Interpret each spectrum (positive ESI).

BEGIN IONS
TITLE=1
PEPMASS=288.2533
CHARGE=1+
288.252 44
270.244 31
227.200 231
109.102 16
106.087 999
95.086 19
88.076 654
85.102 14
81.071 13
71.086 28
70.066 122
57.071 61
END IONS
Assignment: Assigned ions: 227.200 C14H27O2+, 106.087 C4H12NO2+, 88.076 C4H10NO+. Level 2: Lauryl diethanolamide | C16H33NO3 | [M+H]+ | CCCCCCCCCCCC(=O)N(CCO)CCO Branching and double-bond position are not determined by this spectrum. Compound class: Fatty Acyls. Retention 553 s.

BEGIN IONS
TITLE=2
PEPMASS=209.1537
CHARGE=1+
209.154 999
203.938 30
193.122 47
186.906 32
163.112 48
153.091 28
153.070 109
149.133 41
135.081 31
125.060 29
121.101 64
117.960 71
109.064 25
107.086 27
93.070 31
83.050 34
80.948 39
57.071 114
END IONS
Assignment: Fragment formulas: 163.112 C11H15O+, 121.101 C9H13+, 57.071 C4H9+. Ion formula C13H21O2+; adduct and structure open. (p = 0.99). Retention 515 s.

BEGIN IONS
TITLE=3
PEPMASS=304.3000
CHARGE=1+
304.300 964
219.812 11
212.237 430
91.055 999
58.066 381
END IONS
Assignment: Benzododecinium, CCCCCCCCCCCC[N+](C)(C)Cc1ccccc1 or a close isomer (C21H38N, [M]+). Class: Benzene and substituted derivatives. (p = 0.97). Retention 535 s.
Chance of each structure for C21H38N [M]+: Benzododecinium, CCCCCCCCCCCC[N+](C)(C)Cc1ccccc1 (0.97) | other (0.03)

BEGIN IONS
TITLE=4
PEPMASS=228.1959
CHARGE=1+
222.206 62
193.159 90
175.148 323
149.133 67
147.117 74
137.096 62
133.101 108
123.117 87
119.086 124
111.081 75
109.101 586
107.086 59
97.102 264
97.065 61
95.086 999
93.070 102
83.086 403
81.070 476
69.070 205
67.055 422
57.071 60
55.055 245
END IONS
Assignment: Ion formula C13H26NO2+; adduct and structure open. (p = 1.00). Retention 521 s.

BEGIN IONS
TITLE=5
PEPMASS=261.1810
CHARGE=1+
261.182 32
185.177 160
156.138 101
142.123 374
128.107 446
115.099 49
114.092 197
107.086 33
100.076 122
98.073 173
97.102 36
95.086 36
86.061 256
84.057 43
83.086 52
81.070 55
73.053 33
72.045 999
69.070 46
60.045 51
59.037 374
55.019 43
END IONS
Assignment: Main product ions: 142.123 C8H16NO+, 128.107 C7H14NO+, 114.092 C6H12NO+, 100.076 C5H10NO+, 86.061 C4H8NO+, 72.045 C3H6NO+. Ion C12H25N2O4+, likely [M+H]+ of C12H24N2O4; structure open. (p = 0.90). Retention 553 s.

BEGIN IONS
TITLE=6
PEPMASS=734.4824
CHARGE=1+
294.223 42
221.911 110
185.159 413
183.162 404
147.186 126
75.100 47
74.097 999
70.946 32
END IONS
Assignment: No confident match or formula. Retention 526 s.

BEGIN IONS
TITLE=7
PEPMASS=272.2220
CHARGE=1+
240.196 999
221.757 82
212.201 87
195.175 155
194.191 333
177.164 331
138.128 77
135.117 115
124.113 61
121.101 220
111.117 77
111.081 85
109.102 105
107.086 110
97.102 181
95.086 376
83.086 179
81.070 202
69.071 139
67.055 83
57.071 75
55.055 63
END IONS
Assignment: Assigned ions: 240.196 C14H26NO2+, 194.191 C13H24N+, 177.164 C13H21+, 95.086 C7H11+. Ion C15H30NO3+, likely [M+H]+ of C15H29NO3; structure open. (p = 0.97). Retention 552 s.

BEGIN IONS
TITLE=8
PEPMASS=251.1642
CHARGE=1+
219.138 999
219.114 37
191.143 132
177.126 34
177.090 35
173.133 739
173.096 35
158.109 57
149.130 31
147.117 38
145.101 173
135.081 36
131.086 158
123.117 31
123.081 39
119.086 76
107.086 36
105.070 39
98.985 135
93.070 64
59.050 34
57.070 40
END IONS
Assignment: Ion C15H23O3+, likely [M+H]+ of C15H22O3; structure open. (p = 0.94). Retention 542 s.
Chance of each structure for C15H22O3 [M+H]+: C=C1C2CCC(C)(C)C1CCC(=O)C2C(=O)OC (0.06) | 3-(2-adamantyl)-2-(methoxymethyl)prop-2-enoic acid, COCC(=CC1C2CC3CC(C2)CC1C3)C(=O)O (0.04) | other (0.90)

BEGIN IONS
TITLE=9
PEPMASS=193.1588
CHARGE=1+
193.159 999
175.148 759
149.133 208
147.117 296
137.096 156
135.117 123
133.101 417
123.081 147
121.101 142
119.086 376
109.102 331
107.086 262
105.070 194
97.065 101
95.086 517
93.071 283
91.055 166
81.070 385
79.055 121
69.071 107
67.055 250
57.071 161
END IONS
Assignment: Ion formula C13H21O+; adduct and structure open. (p = 1.00). Retention 522 s.

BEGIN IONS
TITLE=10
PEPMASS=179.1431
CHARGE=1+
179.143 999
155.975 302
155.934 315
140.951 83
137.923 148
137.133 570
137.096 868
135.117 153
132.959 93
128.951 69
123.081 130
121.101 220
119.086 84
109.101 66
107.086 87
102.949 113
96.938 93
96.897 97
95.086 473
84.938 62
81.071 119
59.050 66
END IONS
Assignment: Fragments: 137.133 C10H17+, 137.096 C9H13O+, 95.086 C7H11+. Ion formula C12H19O+; adduct and structure open. (p = 1.00). Retention 550 s.

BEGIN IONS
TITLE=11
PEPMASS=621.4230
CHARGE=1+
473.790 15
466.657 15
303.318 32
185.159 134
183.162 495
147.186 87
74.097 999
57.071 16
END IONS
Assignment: No confident match or formula. Retention 547 s.

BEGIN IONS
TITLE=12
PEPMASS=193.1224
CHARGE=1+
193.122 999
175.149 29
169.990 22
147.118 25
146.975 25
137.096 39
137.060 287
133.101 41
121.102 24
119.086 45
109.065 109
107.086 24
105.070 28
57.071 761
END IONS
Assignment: Ion C12H17O2+, likely [M+H]+ of C12H16O2; structure open. Class: Benzene and substituted derivatives. (p = 0.96). Retention 516 s.
Chance of each structure for C12H16O2 [M+H]+: 3-tert-butyl-4-methoxybenzaldehyde, COc1ccc(C=O)cc1C(C)(C)C (0.10) | 5-tert-butyl-2-methoxybenzaldehyde, COc1ccc(C(C)(C)C)cc1C=O (0.05) | other (0.85)

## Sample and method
Source given for the study: environmental samples
MS platform: Q Exactive
Sample metadata: method: LC-MS/MS positive mode, Q Exactive; material: seawater dissolved organic matter (PPL extract); setting: shipboard incubation experiment
Project: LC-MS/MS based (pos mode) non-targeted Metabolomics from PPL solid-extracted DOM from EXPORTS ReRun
